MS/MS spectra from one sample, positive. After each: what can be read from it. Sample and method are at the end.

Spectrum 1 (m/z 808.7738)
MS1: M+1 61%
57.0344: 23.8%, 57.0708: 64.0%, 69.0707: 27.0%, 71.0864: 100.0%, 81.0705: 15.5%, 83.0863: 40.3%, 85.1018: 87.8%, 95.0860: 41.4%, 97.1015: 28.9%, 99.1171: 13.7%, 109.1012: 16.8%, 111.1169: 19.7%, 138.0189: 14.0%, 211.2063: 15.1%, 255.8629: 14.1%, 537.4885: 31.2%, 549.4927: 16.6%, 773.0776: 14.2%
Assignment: Ion C51H102NO5+, likely [M+NH4]+ of C51H98O5; structure open. Class: Glycerolipids. (p = 0.94). Retention 12.0 min. Collision energy 30.
Peak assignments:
- 57.0344 C3H5O+
- 57.0708 C4H9+
- 69.0707 C5H9+
- 71.0864 C5H11+
- 81.0705 C6H9+
- 83.0863 C6H11+
- 85.1018 C6H13+
- 95.0860 C7H11+
- 97.1015 C7H13+
- 99.1171 C7H15+
- 109.1012 C8H13+
- 111.1169 C8H15+
- 211.2063 C14H27O+
- 537.4885 C34H65O4+

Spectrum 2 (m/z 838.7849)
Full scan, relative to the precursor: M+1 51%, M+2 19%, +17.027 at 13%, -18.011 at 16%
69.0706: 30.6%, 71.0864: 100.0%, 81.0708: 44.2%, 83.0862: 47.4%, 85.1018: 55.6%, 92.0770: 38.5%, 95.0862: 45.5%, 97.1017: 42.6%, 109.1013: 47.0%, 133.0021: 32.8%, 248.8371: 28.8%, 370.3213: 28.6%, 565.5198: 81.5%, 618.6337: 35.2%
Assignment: Ion C52H104NO6+, likely [M+NH4]+ of C52H100O6; structure open. (p = 1.00). Retention 12.0 min. Collision energy 30.
Peak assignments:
- 69.0706 C5H9+
- 71.0864 C5H11+
- 81.0708 C6H9+
- 83.0862 C6H11+
- 85.1018 C6H13+
- 95.0862 C7H11+
- 97.1017 C7H13+
- 109.1013 C8H13+
- 565.5198 C36H69O4+

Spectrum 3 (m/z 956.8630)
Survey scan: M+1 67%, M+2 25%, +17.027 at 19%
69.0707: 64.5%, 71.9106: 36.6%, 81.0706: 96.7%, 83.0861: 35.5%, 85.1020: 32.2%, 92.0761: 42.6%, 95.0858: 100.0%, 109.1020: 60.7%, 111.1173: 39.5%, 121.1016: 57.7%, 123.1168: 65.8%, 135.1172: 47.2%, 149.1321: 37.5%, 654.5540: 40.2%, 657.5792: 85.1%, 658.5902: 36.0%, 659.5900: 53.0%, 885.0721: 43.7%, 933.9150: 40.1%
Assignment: Ion C61H114NO6+, likely [M+NH4]+ of C61H110O6; structure open. (p = 1.00). Retention 12.0 min. Collision energy 30.
Peak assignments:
- 69.0707 C5H9+
- 81.0706 C6H9+
- 83.0861 C6H11+
- 85.1020 C6H13+
- 95.0858 C7H11+
- 109.1020 C8H13+
- 111.1173 C8H15+
- 121.1016 C9H13+
- 123.1168 C9H15+
- 135.1172 C10H15+
- 149.1321 C11H17+
- 658.5902 C43H78O4+•

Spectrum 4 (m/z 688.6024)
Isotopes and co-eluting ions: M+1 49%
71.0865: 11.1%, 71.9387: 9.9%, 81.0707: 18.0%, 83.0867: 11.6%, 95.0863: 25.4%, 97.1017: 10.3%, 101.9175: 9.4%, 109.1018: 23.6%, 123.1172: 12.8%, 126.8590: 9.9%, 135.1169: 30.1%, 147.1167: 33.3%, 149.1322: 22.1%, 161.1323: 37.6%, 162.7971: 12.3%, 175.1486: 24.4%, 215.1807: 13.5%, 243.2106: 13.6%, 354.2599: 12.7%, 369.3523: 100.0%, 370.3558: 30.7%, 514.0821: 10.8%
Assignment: Lipid: CE 20:5 (C47H74O2, [M+NH4]+). Retention 12.0 min. Collision energy 30.
Peak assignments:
- 71.0865 C5H11+
- 81.0707 C6H9+
- 83.0867 C6H11+
- 95.0863 C7H11+
- 97.1017 C7H13+
- 109.1018 C8H13+
- 123.1172 C9H15+
- 135.1169 C10H15+
- 147.1167 C11H15+
- 149.1322 C11H17+
- 161.1323 C12H17+
- 175.1486 C13H19+
- 215.1807 C16H23+
- 243.2106 C18H27+
- 369.3523 C27H45+

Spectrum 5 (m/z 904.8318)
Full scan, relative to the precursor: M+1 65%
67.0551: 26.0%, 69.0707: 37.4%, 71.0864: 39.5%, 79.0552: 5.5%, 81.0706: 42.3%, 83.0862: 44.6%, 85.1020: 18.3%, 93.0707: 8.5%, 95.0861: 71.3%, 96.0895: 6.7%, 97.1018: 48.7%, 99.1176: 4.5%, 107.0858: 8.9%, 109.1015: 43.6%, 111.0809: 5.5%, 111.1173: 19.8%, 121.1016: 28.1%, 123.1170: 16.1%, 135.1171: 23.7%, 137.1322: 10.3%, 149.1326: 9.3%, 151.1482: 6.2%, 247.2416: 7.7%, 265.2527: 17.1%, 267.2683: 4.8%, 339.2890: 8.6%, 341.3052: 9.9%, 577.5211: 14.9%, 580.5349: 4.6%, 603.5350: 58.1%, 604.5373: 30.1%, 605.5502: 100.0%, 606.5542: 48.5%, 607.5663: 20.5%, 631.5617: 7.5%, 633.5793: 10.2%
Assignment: [M+NH4]+ of TG 54:2, C57H106O6 (rule-based lipid annotation). Retention 12.0 min. Collision energy 30.
Peak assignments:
- 67.0551 C5H7+
- 69.0707 C5H9+
- 71.0864 C5H11+
- 79.0552 C6H7+
- 81.0706 C6H9+
- 83.0862 C6H11+
- 85.1020 C6H13+
- 93.0707 C7H9+
- 95.0861 C7H11+
- 97.1018 C7H13+
- 99.1176 C7H15+
- 107.0858 C8H11+
- 109.1015 C8H13+
- 111.0809 C7H11O+
- 111.1173 C8H15+
- 121.1016 C9H13+
- 123.1170 C9H15+
- 135.1171 C10H15+
- 137.1322 C10H17+
- 149.1326 C11H17+
- 151.1482 C11H19+
- 265.2527 C18H33O+
- 267.2683 C18H35O+
- 341.3052 C21H41O3+
- 577.5211 C37H69O4+
- 603.5350 C39H71O4+
- 605.5502 C39H73O4+
- 607.5663 C39H75O4+

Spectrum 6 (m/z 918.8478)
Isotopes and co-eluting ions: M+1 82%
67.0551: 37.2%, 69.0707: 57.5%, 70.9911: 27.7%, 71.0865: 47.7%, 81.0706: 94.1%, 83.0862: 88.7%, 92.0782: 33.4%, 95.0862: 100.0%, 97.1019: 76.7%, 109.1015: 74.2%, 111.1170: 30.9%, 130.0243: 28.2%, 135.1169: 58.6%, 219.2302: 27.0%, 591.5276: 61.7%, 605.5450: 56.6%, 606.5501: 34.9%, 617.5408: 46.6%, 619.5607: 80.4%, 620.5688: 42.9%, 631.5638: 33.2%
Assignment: Ion formula C58H112NO6+; adduct and structure open. Class: Glycerolipids. (p = 1.00). Retention 12.1 min. Collision energy 30.
Peak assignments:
- 67.0551 C5H7+
- 69.0707 C5H9+
- 71.0865 C5H11+
- 81.0706 C6H9+
- 83.0862 C6H11+
- 95.0862 C7H11+
- 97.1019 C7H13+
- 109.1015 C8H13+
- 111.1170 C8H15+
- 135.1169 C10H15+
- 617.5408 C39H71NO4+•

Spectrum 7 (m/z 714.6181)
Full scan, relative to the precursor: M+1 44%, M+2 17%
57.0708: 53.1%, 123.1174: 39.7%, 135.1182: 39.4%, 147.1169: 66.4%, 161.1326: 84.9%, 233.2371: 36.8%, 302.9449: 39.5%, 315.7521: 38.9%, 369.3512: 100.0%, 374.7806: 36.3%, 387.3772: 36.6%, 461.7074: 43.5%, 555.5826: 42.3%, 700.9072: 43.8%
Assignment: CE 22:6, C49H76O2, [M+NH4]+; cholesteryl ester by its class-specific fragments. Double-bond position and branching are not determined. Retention 12.1 min. Collision energy 30.
Peak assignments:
- 57.0708 C4H9+
- 123.1174 C9H15+
- 135.1182 C10H15+
- 147.1169 C11H15+
- 161.1326 C12H17+

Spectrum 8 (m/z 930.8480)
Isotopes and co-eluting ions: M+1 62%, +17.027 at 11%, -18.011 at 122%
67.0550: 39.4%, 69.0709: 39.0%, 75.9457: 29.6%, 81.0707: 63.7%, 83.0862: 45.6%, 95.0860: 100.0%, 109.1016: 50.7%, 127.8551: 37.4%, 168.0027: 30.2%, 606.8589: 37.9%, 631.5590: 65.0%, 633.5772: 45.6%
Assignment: Best ion formula, uncertain: C59H112NO6+. Retention 12.1 min. Collision energy 30.
Peak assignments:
- 67.0550 C5H7+
- 69.0709 C5H9+
- 81.0707 C6H9+
- 83.0862 C6H11+
- 95.0860 C7H11+
- 109.1016 C8H13+

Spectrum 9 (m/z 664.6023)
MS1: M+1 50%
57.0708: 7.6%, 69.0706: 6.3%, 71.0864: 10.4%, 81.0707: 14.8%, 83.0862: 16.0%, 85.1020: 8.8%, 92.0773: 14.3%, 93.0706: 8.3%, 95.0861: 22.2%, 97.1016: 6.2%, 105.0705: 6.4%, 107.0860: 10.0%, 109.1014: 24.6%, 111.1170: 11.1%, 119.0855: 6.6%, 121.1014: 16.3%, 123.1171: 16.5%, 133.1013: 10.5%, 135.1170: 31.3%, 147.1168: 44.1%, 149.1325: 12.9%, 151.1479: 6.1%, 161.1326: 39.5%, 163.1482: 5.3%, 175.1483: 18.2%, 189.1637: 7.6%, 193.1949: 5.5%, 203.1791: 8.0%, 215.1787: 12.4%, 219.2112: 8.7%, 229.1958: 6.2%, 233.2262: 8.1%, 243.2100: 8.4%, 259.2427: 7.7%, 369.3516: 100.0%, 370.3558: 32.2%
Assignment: cholesteryl ester; CE 18:3; C45H74O2; [M+NH4]+. Double-bond position and branching are not determined. Retention 12.1 min. Collision energy 30.
Peak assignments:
- 57.0708 C4H9+
- 69.0706 C5H9+
- 71.0864 C5H11+
- 81.0707 C6H9+
- 83.0862 C6H11+
- 85.1020 C6H13+
- 93.0706 C7H9+
- 95.0861 C7H11+
- 97.1016 C7H13+
- 105.0705 C8H9+
- 107.0860 C8H11+
- 109.1014 C8H13+
- 111.1170 C8H15+
- 119.0855 C9H11+
- 121.1014 C9H13+
- 123.1171 C9H15+
- 133.1013 C10H13+
- 135.1170 C10H15+
- 147.1168 C11H15+
- 149.1325 C11H17+
- 151.1479 C11H19+
- 161.1326 C12H17+
- 163.1482 C12H19+
- 175.1483 C13H19+
- 189.1637 C14H21+
- 193.1949 C14H25+
- 219.2112 C16H27+
- 229.1958 C17H25+
- 233.2262 C17H29+
- 259.2427 C19H31+
- 369.3516 C27H45+

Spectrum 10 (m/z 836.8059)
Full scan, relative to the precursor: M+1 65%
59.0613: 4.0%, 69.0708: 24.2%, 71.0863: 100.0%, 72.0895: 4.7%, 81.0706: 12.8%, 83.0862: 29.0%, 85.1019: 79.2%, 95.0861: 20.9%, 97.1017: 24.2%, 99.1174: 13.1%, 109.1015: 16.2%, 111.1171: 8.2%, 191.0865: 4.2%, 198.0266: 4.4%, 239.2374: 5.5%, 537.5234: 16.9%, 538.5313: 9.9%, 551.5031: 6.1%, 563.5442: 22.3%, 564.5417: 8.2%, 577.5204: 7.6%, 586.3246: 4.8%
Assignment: Ion C53H106NO5+, likely [M+NH4]+ of C53H102O5; structure open. (p = 0.97). Retention 12.1 min. Collision energy 30.
Peak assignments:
- 69.0708 C5H9+
- 71.0863 C5H11+
- 81.0706 C6H9+
- 83.0862 C6H11+
- 85.1019 C6H13+
- 95.0861 C7H11+
- 97.1017 C7H13+
- 99.1174 C7H15+
- 109.1015 C8H13+
- 111.1171 C8H15+
- 239.2374 C16H31O+

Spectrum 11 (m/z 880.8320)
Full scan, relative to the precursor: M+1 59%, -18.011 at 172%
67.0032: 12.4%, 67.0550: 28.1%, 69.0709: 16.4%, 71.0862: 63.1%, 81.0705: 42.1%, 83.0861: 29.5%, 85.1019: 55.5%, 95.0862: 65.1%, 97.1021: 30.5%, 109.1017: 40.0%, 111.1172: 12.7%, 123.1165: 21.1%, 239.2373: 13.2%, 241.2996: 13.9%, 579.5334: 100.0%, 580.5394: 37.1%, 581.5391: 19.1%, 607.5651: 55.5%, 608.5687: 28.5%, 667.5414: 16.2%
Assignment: triacylglycerol; TG 52:0; C55H106O6; [M+NH4]+. Retention 12.1 min. Collision energy 30.
Peak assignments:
- 67.0032 H3O4+
- 67.0550 C5H7+
- 69.0709 C5H9+
- 71.0862 C5H11+
- 81.0705 C6H9+
- 83.0861 C6H11+
- 85.1019 C6H13+
- 95.0862 C7H11+
- 97.1021 C7H13+
- 109.1017 C8H13+
- 111.1172 C8H15+
- 123.1165 C9H15+
- 239.2373 C16H31O+

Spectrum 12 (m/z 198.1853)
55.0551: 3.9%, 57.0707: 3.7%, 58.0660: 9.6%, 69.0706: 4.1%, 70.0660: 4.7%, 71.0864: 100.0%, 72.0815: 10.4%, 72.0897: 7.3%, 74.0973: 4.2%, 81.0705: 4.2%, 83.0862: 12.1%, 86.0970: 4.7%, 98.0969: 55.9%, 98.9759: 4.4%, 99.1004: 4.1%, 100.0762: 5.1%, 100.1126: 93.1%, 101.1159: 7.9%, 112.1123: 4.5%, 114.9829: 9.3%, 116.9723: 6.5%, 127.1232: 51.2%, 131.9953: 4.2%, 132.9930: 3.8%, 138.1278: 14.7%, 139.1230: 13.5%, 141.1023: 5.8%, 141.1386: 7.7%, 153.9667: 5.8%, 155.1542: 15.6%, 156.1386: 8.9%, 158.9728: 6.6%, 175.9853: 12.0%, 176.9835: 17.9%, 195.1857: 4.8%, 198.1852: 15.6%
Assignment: Ion C12H24NO+, likely [M+H]+ of C12H23NO; structure open. (p = 0.93). Retention 12.2 min. Collision energy 30.
Peak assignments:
- 58.0660 C3H8N+
- 69.0706 C5H9+
- 70.0660 C4H8N+
- 71.0864 C5H11+
- 72.0815 C4H10N+
- 74.0973 C4H12N+
- 81.0705 C6H9+
- 83.0862 C6H11+
- 86.0970 C5H12N+
- 98.0969 C6H12N+
- 100.0762 C5H10NO+
- 100.1126 C6H14N+
- 112.1123 C7H14N+
- 138.1278 C9H16N+
- 156.1386 C9H18NO+
- 198.1852 C12H24NO+ precursor

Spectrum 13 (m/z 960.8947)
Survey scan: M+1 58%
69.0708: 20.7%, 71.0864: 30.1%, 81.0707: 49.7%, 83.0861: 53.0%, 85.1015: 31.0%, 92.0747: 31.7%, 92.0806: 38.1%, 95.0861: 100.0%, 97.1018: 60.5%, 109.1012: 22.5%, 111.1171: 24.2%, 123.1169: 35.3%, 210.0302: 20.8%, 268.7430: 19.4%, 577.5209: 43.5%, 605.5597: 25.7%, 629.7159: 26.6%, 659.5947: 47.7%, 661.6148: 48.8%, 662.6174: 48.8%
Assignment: Best ion formula, uncertain: C61H118NO6+. Retention 12.3 min. Collision energy 30.
Peak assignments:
- 69.0708 C5H9+
- 71.0864 C5H11+
- 81.0707 C6H9+
- 83.0861 C6H11+
- 85.1015 C6H13+
- 95.0861 C7H11+
- 97.1018 C7H13+
- 109.1012 C8H13+
- 111.1171 C8H15+
- 123.1169 C9H15+
- 577.5209 C37H69O4+
- 661.6148 C43H81O4+

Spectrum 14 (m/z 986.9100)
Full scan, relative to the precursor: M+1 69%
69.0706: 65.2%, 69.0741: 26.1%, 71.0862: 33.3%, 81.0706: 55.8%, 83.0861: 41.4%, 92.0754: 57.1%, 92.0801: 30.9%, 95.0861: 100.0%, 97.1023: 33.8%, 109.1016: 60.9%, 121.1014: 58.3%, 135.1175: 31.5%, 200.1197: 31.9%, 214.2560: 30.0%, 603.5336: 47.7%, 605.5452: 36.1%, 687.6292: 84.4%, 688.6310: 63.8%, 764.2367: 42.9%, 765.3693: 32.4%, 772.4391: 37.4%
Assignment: triacylglycerol; TG 60:3; C63H116O6; [M+NH4]+. Sum composition; the individual chains are not resolved. Retention 12.3 min. Collision energy 30.
Peak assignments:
- 69.0706 C5H9+
- 71.0862 C5H11+
- 81.0706 C6H9+
- 83.0861 C6H11+
- 95.0861 C7H11+
- 97.1023 C7H13+
- 109.1016 C8H13+
- 121.1014 C9H13+
- 135.1175 C10H15+
- 200.1197 C14H16O+•
- 687.6292 C45H83O4+

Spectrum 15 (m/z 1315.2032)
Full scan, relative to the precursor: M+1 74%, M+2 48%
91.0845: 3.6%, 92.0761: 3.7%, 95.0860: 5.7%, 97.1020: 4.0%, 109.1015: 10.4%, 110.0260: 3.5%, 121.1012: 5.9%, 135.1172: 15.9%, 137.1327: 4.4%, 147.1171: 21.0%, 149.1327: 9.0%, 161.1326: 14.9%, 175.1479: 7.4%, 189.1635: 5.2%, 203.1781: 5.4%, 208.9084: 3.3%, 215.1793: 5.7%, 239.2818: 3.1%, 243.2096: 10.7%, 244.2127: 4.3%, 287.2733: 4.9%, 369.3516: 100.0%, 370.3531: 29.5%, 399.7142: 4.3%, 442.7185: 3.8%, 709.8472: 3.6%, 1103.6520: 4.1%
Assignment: Lipid CE 18:2 (C45H76O2, [2M+NH4]+); chains and positions are not fixed. This ion alone may not settle the call. (p = 0.91). Retention 12.3 min. Collision energy 30.
Peak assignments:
- 95.0860 C7H11+
- 97.1020 C7H13+
- 109.1015 C8H13+
- 121.1012 C9H13+
- 135.1172 C10H15+
- 137.1327 C10H17+
- 147.1171 C11H15+
- 149.1327 C11H17+
- 161.1326 C12H17+
- 175.1479 C13H19+
- 189.1635 C14H21+
- 215.1793 C16H23+
- 287.2733 C21H35+
- 369.3516 C27H45+

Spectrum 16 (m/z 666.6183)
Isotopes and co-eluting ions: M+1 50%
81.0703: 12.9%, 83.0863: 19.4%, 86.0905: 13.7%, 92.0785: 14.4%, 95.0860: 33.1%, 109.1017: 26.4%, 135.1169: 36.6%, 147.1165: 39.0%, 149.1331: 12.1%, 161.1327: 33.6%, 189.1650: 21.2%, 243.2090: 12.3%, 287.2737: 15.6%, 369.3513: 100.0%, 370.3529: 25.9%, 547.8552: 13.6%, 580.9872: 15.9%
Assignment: [M+NH4]+ of CE 18:2, C45H76O2 (rule-based lipid annotation). Retention 12.3 min. Collision energy 30.
Peak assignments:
- 81.0703 C6H9+
- 83.0863 C6H11+
- 95.0860 C7H11+
- 109.1017 C8H13+
- 135.1169 C10H15+
- 147.1165 C11H15+
- 149.1331 C11H17+
- 161.1327 C12H17+
- 189.1650 C14H21+
- 287.2737 C21H35+

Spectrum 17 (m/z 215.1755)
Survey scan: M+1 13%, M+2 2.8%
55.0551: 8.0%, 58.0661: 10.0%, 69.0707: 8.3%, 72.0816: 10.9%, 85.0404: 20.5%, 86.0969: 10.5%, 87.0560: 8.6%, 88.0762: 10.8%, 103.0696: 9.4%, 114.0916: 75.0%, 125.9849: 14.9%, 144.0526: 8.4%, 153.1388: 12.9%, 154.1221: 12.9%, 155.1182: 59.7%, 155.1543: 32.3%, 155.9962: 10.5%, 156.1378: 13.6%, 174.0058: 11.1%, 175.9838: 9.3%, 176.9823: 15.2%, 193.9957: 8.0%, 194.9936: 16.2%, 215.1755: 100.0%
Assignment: Ion C11H23N2O2+, likely [M+H]+ of C11H22N2O2; structure open. (p = 0.93). Retention 12.3 min. Collision energy 30.
Ranked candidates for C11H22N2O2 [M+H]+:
- 0.11 CC(=O)CC(C)NCCCCNC(C)=O
- 0.06 N-(4-acetamidobutyl)pentanamide, CCCCC(=O)NCCCCNC(C)=O (in silico)
- 0.83 something else
Peak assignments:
- 55.0551 C4H7+
- 58.0661 C3H8N+
- 69.0707 C5H9+
- 72.0816 C4H10N+
- 85.0404 C3H5N2O+
- 86.0969 C5H12N+
- 87.0560 C3H7N2O+
- 88.0762 C4H10NO+
- 114.0916 C6H12NO+
- 153.1388 C9H17N2+
- 155.1182 C8H15N2O+
- 155.1543 C9H19N2+
- 215.1755 C11H23N2O2+ precursor

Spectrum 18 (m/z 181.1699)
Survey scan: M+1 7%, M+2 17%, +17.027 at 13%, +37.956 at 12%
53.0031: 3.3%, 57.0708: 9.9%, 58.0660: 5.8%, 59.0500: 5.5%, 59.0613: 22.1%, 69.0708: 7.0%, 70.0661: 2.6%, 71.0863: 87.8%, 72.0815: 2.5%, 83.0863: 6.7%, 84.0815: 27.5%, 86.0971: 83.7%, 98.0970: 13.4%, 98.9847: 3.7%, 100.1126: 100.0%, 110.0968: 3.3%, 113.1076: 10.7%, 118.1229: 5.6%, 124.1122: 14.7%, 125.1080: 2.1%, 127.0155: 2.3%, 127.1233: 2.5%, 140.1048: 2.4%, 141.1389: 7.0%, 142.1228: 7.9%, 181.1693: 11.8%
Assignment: Ion formula C11H21N2+; adduct and structure open. (p = 0.93). Retention 12.5 min. Collision energy 30.
Peak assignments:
- 57.0708 C4H9+
- 58.0660 C3H8N+
- 59.0613 C2H7N2+
- 69.0708 C5H9+
- 71.0863 C5H11+
- 83.0863 C6H11+
- 84.0815 C5H10N+
- 86.0971 C5H12N+
- 98.0970 C6H12N+
- 100.1126 C6H14N+
- 113.1076 C6H13N2+
- 124.1122 C8H14N+
- 141.1389 C8H17N2+
- 181.1693 C11H21N2+ precursor

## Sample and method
Organism or sample type: Homo sapiens
Mass spectrometer: Thermo Q Exactive Orbitrap
Material: cultured cells
Genotype: IFITM3 overexpression
Strain: K562
This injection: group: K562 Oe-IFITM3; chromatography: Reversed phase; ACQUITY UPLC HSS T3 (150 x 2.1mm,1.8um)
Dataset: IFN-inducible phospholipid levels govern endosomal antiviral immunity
